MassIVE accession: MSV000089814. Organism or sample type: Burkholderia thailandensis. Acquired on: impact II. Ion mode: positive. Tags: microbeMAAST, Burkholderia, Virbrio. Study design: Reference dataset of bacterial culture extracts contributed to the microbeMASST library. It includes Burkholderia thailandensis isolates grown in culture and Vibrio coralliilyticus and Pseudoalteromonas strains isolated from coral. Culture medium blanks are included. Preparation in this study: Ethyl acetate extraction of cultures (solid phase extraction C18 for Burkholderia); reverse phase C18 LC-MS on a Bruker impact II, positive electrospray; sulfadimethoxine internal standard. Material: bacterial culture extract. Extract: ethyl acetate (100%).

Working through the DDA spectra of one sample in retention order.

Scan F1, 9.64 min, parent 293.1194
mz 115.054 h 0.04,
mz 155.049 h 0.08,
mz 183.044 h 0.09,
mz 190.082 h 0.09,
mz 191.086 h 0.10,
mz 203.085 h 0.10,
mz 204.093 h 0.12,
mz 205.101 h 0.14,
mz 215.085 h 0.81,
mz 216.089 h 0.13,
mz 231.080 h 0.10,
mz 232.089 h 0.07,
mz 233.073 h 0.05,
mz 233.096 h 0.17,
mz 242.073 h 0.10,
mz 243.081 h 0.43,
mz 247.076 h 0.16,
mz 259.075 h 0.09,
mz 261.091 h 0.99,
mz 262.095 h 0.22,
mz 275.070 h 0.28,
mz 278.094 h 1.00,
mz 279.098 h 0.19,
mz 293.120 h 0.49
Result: Likely formula C19H16O3 ([M+H]+, ion C19H17O3+). Confidence 1.00.
Assigned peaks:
115.054 = C9H7+ (C10H10O3 lost)
155.049 = C11H7O+ (C8H10O2 lost)
183.044 = C12H7O2+ (C7H10O lost)
191.086 = C15H11+ (C4H6O3 lost)
203.085 = C16H11+ (C3H6O3 lost)
205.101 = C16H13+ (C3H4O3 lost)
215.085 = C17H11+ (C2H6O3 lost)
231.080 = C17H11O+ (C2H6O2 lost)
233.096 = C17H13O+ (C2H4O2 lost)
243.081 = C18H11O+ (CH6O2 lost)
247.076 = C17H11O2+ (C2H6O lost)
259.075 = C18H11O2+ (CH6O lost)
261.091 = C18H13O2+ (CH4O lost)
293.120 = C19H17O3+ (precursor)

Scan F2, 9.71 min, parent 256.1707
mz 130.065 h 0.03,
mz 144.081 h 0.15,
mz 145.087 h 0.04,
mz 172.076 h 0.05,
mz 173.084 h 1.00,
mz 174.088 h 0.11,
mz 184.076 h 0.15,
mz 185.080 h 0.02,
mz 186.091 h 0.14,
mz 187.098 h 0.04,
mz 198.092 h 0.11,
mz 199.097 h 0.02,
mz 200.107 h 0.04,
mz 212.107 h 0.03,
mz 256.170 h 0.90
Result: [M+H]+ of 2-(2-Heptenyl)-3-methyl-4-quinolinol (C17H21NO); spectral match. CCCCC=CCc1[nH]c2ccccc2c(=O)c1C.
Assigned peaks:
130.065 = C9H8N+ (C8H14O lost)
144.081 = C10H10N+ (C7H12O lost)
172.076 = C11H10NO+ (piece *Cc1[nH]c2ccccc2c(=O)c1C)
184.076 = C12H10NO+ (C5H12 lost)
186.091 = C12H12NO+ (C5H10 lost)
198.092 = C13H12NO+ (piece *C=CCc1[nH]c2ccccc2c(=O)c1C)
200.107 = C13H14NO+ (piece *C=CCc1[nH]c2ccccc2c(=O)c1C)
212.107 = C14H14NO+ (C3H8 lost)
256.170 = C17H22NO+ (precursor)

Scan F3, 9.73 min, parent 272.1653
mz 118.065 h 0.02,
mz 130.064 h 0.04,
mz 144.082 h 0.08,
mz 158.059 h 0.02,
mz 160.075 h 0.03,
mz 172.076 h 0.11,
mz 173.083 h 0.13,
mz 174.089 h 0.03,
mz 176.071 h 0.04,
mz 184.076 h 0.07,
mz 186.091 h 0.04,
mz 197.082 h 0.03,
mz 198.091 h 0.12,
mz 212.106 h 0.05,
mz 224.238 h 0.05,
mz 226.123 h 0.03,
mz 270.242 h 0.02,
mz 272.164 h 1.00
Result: C17H21NO2, seen as [M+H]+. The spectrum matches HMHQ-N-oxide:db, CCCCC=CCc1c(C)c(O)c2ccccc2[n+]1[O-] (MSI level 2).
Assigned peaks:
118.065 = C8H8N+ (C9H14O2 lost)
130.064 = C9H8N+ (C8H14O2 lost)
144.082 = C10H10N+ (C7H12O2 lost)
158.059 = C10H8NO+ (C7H14O lost)
160.075 = C10H10NO+ (C7H12O lost)
172.076 = C11H10NO+ (C6H12O lost)
176.071 = C10H10NO2+ (piece *c1c(C)c(O)c2ccccc2[n+]1[O-])
184.076 = C12H10NO+ (C5H12O lost)
186.091 = C12H12NO+ (C5H10O lost)
198.091 = C13H12NO+ (C4H10O lost)
212.106 = C14H14NO+ (C3H8O lost)
226.123 = C15H16NO+ (C2H6O lost)
272.164 = C17H22NO2+ (precursor)

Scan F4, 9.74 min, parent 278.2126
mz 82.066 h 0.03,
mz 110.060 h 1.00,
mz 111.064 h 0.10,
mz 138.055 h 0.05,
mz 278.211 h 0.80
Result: The ion is C17H28NO2+. Confidence 0.99.
Assigned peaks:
110.060 = C6H8NO+ (C11H20O lost)
138.055 = C7H8NO2+ (C10H20 lost)
278.211 = C17H28NO2+ (precursor)
Candidates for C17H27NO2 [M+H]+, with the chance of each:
N-(4-hydroxyphenyl)undecanamide, CCCCCCCCCCC(=O)Nc1ccc(O)cc1: 0.15
none of these: 0.85

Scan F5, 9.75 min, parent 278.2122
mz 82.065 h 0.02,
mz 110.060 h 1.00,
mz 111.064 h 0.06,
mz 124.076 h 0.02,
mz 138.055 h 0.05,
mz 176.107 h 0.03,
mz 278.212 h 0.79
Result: The ion is C17H28NO2+. Confidence 0.99.
Assigned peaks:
110.060 = C6H8NO+ (C11H20O lost)
138.055 = C7H8NO2+ (C10H20 lost)
278.212 = C17H28NO2+ (precursor)
Candidates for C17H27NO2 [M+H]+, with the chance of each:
N-(4-hydroxyphenyl)undecanamide, CCCCCCCCCCC(=O)Nc1ccc(O)cc1: 0.15
none of these: 0.85

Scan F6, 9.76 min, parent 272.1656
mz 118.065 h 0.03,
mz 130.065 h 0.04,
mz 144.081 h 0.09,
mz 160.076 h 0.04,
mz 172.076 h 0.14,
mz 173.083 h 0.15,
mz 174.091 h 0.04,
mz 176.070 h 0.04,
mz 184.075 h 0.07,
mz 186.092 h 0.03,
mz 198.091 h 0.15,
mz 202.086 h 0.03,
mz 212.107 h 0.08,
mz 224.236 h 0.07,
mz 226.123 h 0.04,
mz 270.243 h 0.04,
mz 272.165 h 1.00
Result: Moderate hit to HMHQ-N-oxide:db, CCCCC=CCc1c(C)c(O)c2ccccc2[n+]1[O-]; C17H21NO2 as [M+H]+. The formula is firmer than the structure.
Assigned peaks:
118.065 = C8H8N+ (C9H14O2 lost)
130.065 = C9H8N+ (C8H14O2 lost)
144.081 = C10H10N+ (C7H12O2 lost)
160.076 = C10H10NO+ (C7H12O lost)
172.076 = C11H10NO+ (C6H12O lost)
174.091 = C11H12NO+ (C6H10O lost)
176.070 = C10H10NO2+ (C7H12 lost)
184.075 = C12H10NO+ (C5H12O lost)
186.092 = C12H12NO+ (C5H10O lost)
198.091 = C13H12NO+ (C4H10O lost)
202.086 = C12H12NO2+ (C5H10 lost)
212.107 = C14H14NO+ (C3H8O lost)
226.123 = C15H16NO+ (C2H6O lost)
272.165 = C17H22NO2+ (precursor)

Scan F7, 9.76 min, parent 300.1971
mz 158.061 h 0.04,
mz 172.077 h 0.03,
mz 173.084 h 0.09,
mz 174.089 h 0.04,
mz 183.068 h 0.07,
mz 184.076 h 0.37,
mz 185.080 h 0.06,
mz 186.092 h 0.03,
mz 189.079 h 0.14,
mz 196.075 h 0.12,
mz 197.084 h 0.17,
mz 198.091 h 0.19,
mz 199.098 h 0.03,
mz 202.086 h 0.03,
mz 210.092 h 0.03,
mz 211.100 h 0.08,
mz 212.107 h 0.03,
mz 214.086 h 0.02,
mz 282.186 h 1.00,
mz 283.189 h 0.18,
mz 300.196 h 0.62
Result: C19H26NO2+ fits the precursor and fragments; [M+H]+ of C19H25NO2. Structure not assigned.
Assigned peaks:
158.061 = C10H8NO+ (C9H18O lost)
184.076 = C12H10NO+ (C7H16O lost)
198.091 = C13H12NO+ (C6H14O lost)
282.186 = C19H24NO+ (H2O lost)
300.196 = C19H26NO2+ (precursor)

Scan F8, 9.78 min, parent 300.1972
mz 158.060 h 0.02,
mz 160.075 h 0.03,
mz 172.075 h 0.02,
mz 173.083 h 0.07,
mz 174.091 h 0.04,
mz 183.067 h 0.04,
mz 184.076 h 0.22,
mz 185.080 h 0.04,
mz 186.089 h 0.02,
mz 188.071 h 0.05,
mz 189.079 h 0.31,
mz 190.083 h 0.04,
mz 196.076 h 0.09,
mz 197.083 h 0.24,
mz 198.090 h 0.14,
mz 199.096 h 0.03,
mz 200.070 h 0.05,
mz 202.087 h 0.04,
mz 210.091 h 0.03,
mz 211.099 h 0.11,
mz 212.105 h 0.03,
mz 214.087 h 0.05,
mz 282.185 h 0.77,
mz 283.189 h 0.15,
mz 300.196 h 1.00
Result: Likely formula C19H25NO2 ([M+H]+, ion C19H26NO2+). Confidence 0.98.
Assigned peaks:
160.075 = C10H10NO+ (C9H16O lost)
174.091 = C11H12NO+ (C8H14O lost)
184.076 = C12H10NO+ (C7H16O lost)
188.071 = C11H10NO2+ (C8H16 lost)
198.090 = C13H12NO+ (C6H14O lost)
200.070 = C12H10NO2+ (C7H16 lost)
202.087 = C12H12NO2+ (C7H14 lost)
214.087 = C13H12NO2+ (C6H14 lost)
282.185 = C19H24NO+ (H2O lost)
300.196 = C19H26NO2+ (precursor)
Candidates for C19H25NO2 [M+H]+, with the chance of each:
1-hydroxy-3-methyl-2-[(E)-non-2-enyl]quinolin-4-one, CCCCCCC=CCc1c(C)c(=O)c2ccccc2n1O: 0.49
2-[(E)-1-hydroxynon-2-enyl]-3-methyl-1H-quinolin-4-one, CCCCCCC=CC(O)c1[nH]c2ccccc2c(=O)c1C: 0.12
none of these: 0.39

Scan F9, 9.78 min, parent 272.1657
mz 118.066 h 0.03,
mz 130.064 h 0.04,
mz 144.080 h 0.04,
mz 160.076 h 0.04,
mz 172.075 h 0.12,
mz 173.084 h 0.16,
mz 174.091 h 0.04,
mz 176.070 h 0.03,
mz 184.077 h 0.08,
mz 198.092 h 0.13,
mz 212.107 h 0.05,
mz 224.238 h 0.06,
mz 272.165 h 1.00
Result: C17H21NO2, [M+H]+: HMHQ-N-oxide:db or an isomer (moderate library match). CCCCC=CCc1c(C)c(O)c2ccccc2[n+]1[O-].
Assigned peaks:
118.066 = C8H8N+ (C9H14O2 lost)
130.064 = C9H8N+ (C8H14O2 lost)
144.080 = C10H10N+ (C7H12O2 lost)
160.076 = C10H10NO+ (C7H12O lost)
172.075 = C11H10NO+ (C6H12O lost)
174.091 = C11H12NO+ (C6H10O lost)
176.070 = C10H10NO2+ (C7H12 lost)
184.077 = C12H10NO+ (C5H12O lost)
198.092 = C13H12NO+ (C4H10O lost)
212.107 = C14H14NO+ (C3H8O lost)
272.165 = C17H22NO2+ (precursor)

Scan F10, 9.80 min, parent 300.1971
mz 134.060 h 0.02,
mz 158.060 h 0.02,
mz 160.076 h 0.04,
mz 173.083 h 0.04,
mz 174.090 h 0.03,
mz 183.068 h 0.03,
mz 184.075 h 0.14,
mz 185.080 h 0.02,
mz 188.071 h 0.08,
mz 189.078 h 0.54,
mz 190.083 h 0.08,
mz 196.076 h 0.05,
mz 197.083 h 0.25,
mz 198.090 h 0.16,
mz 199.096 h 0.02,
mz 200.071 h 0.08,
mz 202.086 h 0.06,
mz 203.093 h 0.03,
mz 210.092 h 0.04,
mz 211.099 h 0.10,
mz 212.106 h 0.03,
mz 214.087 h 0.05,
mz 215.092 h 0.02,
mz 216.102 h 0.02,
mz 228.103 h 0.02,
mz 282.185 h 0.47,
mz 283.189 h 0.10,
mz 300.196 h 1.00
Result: Likely formula C19H25NO2 ([M+H]+, ion C19H26NO2+). Confidence 0.98.
Assigned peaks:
134.060 = C8H8NO+ (C11H18O lost)
160.076 = C10H10NO+ (C9H16O lost)
184.075 = C12H10NO+ (C7H16O lost)
188.071 = C11H10NO2+ (C8H16 lost)
198.090 = C13H12NO+ (C6H14O lost)
200.071 = C12H10NO2+ (C7H16 lost)
202.086 = C12H12NO2+ (C7H14 lost)
212.106 = C14H14NO+ (C5H12O lost)
214.087 = C13H12NO2+ (C6H14 lost)
282.185 = C19H24NO+ (H2O lost)
300.196 = C19H26NO2+ (precursor)
Candidates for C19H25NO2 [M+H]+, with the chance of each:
1-hydroxy-3-methyl-2-[(E)-non-2-enyl]quinolin-4-one, CCCCCCC=CCc1c(C)c(=O)c2ccccc2n1O: 0.49
2-[(E)-1-hydroxynon-2-enyl]-3-methyl-1H-quinolin-4-one, CCCCCCC=CC(O)c1[nH]c2ccccc2c(=O)c1C: 0.12
none of these: 0.39

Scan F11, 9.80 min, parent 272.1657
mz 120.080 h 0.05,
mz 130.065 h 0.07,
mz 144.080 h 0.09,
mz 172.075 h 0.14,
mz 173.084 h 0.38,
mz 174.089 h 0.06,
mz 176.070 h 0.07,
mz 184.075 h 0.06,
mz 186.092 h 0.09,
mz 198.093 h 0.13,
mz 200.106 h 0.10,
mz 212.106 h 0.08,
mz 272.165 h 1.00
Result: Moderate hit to HMHQ-N-oxide:db, CCCCC=CCc1c(C)c(O)c2ccccc2[n+]1[O-]; C17H21NO2 as [M+H]+. The formula is firmer than the structure.
Assigned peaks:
130.065 = C9H8N+ (C8H14O2 lost)
144.080 = C10H10N+ (C7H12O2 lost)
172.075 = C11H10NO+ (C6H12O lost)
176.070 = C10H10NO2+ (C7H12 lost)
184.075 = C12H10NO+ (C5H12O lost)
186.092 = C12H12NO+ (C5H10O lost)
198.093 = C13H12NO+ (C4H10O lost)
200.106 = C13H14NO+ (C4H8O lost)
212.106 = C14H14NO+ (C3H8O lost)
272.165 = C17H22NO2+ (precursor)

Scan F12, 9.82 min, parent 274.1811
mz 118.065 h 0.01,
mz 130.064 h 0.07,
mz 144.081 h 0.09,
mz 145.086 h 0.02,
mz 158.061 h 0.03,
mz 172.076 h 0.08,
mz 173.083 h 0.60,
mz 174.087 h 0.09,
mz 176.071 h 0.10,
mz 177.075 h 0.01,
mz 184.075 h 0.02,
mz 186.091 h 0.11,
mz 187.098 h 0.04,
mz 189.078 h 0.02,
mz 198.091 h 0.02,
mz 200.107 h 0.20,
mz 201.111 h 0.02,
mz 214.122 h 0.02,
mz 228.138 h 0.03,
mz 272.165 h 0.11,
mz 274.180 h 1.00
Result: Likely formula C17H23NO2 ([M+H]+, ion C17H24NO2+). Confidence 0.99.
Assigned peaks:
130.064 = C9H8N+ (C8H16O2 lost)
144.081 = C10H10N+ (C7H14O2 lost)
158.061 = C10H8NO+ (C7H16O lost)
172.076 = C11H10NO+ (C6H14O lost)
176.071 = C10H10NO2+ (C7H14 lost)
186.091 = C12H12NO+ (C5H12O lost)
200.107 = C13H14NO+ (C4H10O lost)
228.138 = C15H18NO+ (C2H6O lost)
274.180 = C17H24NO2+ (precursor)
Candidates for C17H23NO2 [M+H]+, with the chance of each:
CCCCCCCc1c(C)c(O)c2ccccc2[n+]1[O-] (in silico): 0.13
3-heptyl-1-hydroxy-2-methylquinolin-4-one, CCCCCCCc1c(C)n(O)c2ccccc2c1=O: 0.07
2-n-octyl-4-hydroxyquinoline N-oxide, CCCCCCCCc1cc(O)c2ccccc2[n+]1[O-]: 0.06
none of these: 0.74

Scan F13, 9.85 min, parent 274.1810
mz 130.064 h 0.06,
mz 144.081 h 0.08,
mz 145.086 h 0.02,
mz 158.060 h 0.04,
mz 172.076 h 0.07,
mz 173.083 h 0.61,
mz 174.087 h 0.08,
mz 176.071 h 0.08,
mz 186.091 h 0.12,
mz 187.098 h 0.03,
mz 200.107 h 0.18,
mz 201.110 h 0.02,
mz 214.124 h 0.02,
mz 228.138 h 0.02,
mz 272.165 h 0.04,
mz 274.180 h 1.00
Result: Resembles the [M+H]+ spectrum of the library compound (CCCCCCCCCc1c(C)c(O)c2ccccc2[n+]1[O-], m/z 302.2115); the precursor differs by -C2H4. Likely C17H23NO2, observed as [M+H]+.
Assigned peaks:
130.064 = C9H8N+ (C8H16O2 lost)
144.081 = C10H10N+ (C7H14O2 lost)
158.060 = C10H8NO+ (C7H16O lost)
172.076 = C11H10NO+ (C6H14O lost)
176.071 = C10H10NO2+ (C7H14 lost)
186.091 = C12H12NO+ (C5H12O lost)
200.107 = C13H14NO+ (C4H10O lost)
214.124 = C14H16NO+ (C3H8O lost)
228.138 = C15H18NO+ (C2H6O lost)
274.180 = C17H24NO2+ (precursor)

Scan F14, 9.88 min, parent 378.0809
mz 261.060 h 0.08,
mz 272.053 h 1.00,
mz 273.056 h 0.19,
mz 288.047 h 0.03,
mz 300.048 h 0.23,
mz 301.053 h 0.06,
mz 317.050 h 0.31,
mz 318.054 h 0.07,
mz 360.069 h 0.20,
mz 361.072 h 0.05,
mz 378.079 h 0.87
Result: No confident match or formula.

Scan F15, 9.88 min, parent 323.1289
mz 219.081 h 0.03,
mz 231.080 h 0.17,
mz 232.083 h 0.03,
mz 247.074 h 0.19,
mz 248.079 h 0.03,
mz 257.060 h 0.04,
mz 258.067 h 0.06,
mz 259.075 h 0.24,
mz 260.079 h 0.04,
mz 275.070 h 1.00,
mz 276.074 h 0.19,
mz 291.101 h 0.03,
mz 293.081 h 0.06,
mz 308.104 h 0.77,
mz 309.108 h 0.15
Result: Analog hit: 3-hydroxy-8-methoxy-3-methyl-2,4-dihydrobenzo[a]anthracene-1,7,12-trione | COc1cccc2c1C(=O)c1ccc3c(c1C2=O)C(=O)CC(C)(O)C3 | [M+H-H2O]+ | delta +4.0313 | +H4. Ion formula C20H19O4+. The formula is firmer than the structure.
Assigned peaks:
219.081 = C16H11O+ (C4H8O3 lost)
231.080 = C17H11O+ (C3H8O3 lost)
247.074 = C17H11O2+ (C3H8O2 lost)
259.075 = C18H11O2+ (C2H8O2 lost)
275.070 = C18H11O3+ (C2H8O lost)
291.101 = C19H15O3+ (CH4O lost)
293.081 = C18H13O4+ (C2H6 lost)

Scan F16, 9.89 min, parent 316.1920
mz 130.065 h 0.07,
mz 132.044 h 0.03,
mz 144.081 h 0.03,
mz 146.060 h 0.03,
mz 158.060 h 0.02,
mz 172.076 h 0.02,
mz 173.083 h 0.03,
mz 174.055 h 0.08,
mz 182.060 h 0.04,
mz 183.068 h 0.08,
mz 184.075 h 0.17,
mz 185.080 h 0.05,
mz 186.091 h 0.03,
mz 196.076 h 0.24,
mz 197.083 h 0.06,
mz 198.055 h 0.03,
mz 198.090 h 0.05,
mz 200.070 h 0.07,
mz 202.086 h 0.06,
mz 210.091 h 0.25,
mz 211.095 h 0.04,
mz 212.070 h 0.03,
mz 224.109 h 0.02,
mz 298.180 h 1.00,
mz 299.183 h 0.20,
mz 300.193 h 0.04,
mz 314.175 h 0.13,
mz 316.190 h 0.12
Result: Likely formula C19H25NO3 ([M+H]+, ion C19H26NO3+). Confidence 0.85.
Assigned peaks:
130.065 = C9H8N+ (C10H18O3 lost)
174.055 = C10H8NO2+ (C9H18O lost)
184.075 = C12H10NO+ (C7H16O2 lost)
198.090 = C13H12NO+ (C6H14O2 lost)
200.070 = C12H10NO2+ (C7H16O lost)
202.086 = C12H12NO2+ (C7H14O lost)
298.180 = C19H24NO2+ (H2O lost)
316.190 = C19H26NO3+ (precursor)

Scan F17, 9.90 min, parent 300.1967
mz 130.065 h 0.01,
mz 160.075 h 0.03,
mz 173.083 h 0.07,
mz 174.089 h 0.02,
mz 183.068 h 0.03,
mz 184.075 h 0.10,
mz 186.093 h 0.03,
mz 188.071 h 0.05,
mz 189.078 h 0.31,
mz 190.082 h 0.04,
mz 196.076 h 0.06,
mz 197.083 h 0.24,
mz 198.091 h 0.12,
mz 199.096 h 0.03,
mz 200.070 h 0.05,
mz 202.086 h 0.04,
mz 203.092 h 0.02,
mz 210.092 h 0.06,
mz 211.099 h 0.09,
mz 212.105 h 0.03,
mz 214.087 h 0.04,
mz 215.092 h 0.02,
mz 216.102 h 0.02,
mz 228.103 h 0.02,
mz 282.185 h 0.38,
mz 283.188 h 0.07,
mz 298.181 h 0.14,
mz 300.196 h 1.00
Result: Likely formula C19H25NO2 ([M+H]+, ion C19H26NO2+). Confidence 0.98.
Assigned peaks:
160.075 = C10H10NO+ (C9H16O lost)
184.075 = C12H10NO+ (C7H16O lost)
186.093 = C12H12NO+ (C7H14O lost)
188.071 = C11H10NO2+ (C8H16 lost)
198.091 = C13H12NO+ (C6H14O lost)
200.070 = C12H10NO2+ (C7H16 lost)
202.086 = C12H12NO2+ (C7H14 lost)
214.087 = C13H12NO2+ (C6H14 lost)
216.102 = C13H14NO2+ (C6H12 lost)
228.103 = C14H14NO2+ (C5H12 lost)
282.185 = C19H24NO+ (H2O lost)
300.196 = C19H26NO2+ (precursor)
Candidates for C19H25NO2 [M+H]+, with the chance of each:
1-hydroxy-3-methyl-2-[(E)-non-2-enyl]quinolin-4-one, CCCCCCC=CCc1c(C)c(=O)c2ccccc2n1O: 0.49
2-[(E)-1-hydroxynon-2-enyl]-3-methyl-1H-quinolin-4-one, CCCCCCC=CC(O)c1[nH]c2ccccc2c(=O)c1C: 0.12
none of these: 0.39

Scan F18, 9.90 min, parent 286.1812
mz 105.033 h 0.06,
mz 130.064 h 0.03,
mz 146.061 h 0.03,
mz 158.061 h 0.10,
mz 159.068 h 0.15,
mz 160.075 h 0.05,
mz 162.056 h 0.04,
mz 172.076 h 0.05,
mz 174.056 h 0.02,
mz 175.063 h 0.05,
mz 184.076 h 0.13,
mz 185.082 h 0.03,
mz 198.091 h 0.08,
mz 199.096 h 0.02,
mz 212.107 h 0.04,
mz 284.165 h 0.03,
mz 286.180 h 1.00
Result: Level 3: C18H23NO2 | [M+H]+ | CCCCCC=CCc1c(C)c(O)c2ccccc2[n+]1[O-] or isomer.
Assigned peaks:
130.064 = C9H8N+ (C9H16O2 lost)
146.061 = C9H8NO+ (C9H16O lost)
158.061 = C10H8NO+ (C8H16O lost)
162.056 = C9H8NO2+ (C9H16 lost)
172.076 = C11H10NO+ (C7H14O lost)
174.056 = C10H8NO2+ (C8H16 lost)
184.076 = C12H10NO+ (C6H14O lost)
198.091 = C13H12NO+ (C5H12O lost)
212.107 = C14H14NO+ (C4H10O lost)
286.180 = C18H24NO2+ (precursor)

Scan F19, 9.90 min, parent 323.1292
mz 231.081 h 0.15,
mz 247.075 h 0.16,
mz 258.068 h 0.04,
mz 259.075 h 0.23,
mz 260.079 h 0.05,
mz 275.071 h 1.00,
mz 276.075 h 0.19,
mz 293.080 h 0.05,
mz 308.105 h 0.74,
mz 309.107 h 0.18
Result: Likely formula C20H18O4 ([M+H]+, ion C20H19O4+). Confidence 1.00.
Assigned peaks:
231.081 = C17H11O+ (C3H8O3 lost)
247.075 = C17H11O2+ (C3H8O2 lost)
259.075 = C18H11O2+ (C2H8O2 lost)
275.071 = C18H11O3+ (C2H8O lost)
293.080 = C18H13O4+ (C2H6 lost)
Candidates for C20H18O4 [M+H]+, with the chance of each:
4''-Deoxyterphenyllin, COc1cc(-c2ccccc2)c(OC)c(O)c1-c1ccc(O)cc1: 0.09
2,5-dimethoxy-3,6-diphenylbenzene-1,4-diol, COc1c(O)c(-c2ccccc2)c(OC)c(O)c1-c1ccccc1: 0.09
4,6-dimethoxy-2,5-diphenylbenzene-1,3-diol, COc1c(O)c(-c2ccccc2)c(O)c(OC)c1-c1ccccc1: 0.07
3-(4-hydroxyphenyl)-2,5-dimethoxy-6-phenylphenol, COc1cc(-c2ccc(O)cc2)c(OC)c(O)c1-c1ccccc1: 0.06
none of these: 0.69

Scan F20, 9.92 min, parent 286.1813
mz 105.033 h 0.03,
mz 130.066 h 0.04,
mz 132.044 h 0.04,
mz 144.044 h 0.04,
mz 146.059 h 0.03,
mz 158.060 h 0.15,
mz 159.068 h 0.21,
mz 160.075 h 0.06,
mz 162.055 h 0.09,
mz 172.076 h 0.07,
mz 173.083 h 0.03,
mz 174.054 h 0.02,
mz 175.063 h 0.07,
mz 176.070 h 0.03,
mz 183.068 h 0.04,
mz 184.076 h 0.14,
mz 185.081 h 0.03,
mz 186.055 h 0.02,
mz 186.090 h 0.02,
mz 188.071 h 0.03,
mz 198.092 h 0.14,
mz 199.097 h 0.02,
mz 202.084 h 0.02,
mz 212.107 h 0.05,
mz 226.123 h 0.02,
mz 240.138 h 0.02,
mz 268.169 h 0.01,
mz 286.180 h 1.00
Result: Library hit: CCCCCC=CCc1c(C)c(O)c2ccccc2[n+]1[O-]; C18H23NO2; [M+H]+.
Assigned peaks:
130.066 = C9H8N+ (C9H16O2 lost)
132.044 = C8H6NO+ (C10H18O lost)
144.044 = C9H6NO+ (C9H18O lost)
146.059 = C9H8NO+ (C9H16O lost)
158.060 = C10H8NO+ (C8H16O lost)
160.075 = C10H10NO+ (C8H14O lost)
162.055 = C9H8NO2+ (C9H16 lost)
172.076 = C11H10NO+ (C7H14O lost)
174.054 = C10H8NO2+ (piece *c1c(C)c(O)c2ccccc2[n+]1[O-])
176.070 = C10H10NO2+ (piece *c1c(C)c(O)c2ccccc2[n+]1[O-])
184.076 = C12H10NO+ (C6H14O lost)
186.055 = C11H8NO2+ (C7H16 lost)
186.090 = C12H12NO+ (C6H12O lost)
188.071 = C11H10NO2+ (piece *Cc1c(C)c(O)c2ccccc2[n+]1[O-])
198.092 = C13H12NO+ (C5H12O lost)
212.107 = C14H14NO+ (C4H10O lost)
226.123 = C15H16NO+ (C3H8O lost)
240.138 = C16H18NO+ (C2H6O lost)
268.169 = C18H22NO+ (H2O lost)
286.180 = C18H24NO2+ (precursor)
